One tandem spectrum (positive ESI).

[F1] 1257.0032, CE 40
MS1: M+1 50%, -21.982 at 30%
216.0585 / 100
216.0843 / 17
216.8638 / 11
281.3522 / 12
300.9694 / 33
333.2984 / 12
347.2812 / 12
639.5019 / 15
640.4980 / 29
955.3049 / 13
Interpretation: No confident match or formula. Eluted at 11.1 min.

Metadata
Species: Triticum aestivum
MS platform: Thermo Q Exactive HF-X Orbitrap
Material: grain
Method: positive polarity, C18
Strain: Zhengmai 7698
Extract: 80% methanol
Sample metadata: chromatography: Reversed phase; Thermo Hypersil GOLD C18 (100 x 2.1mm, 1.9um); cultivar: ZM7698
Dataset: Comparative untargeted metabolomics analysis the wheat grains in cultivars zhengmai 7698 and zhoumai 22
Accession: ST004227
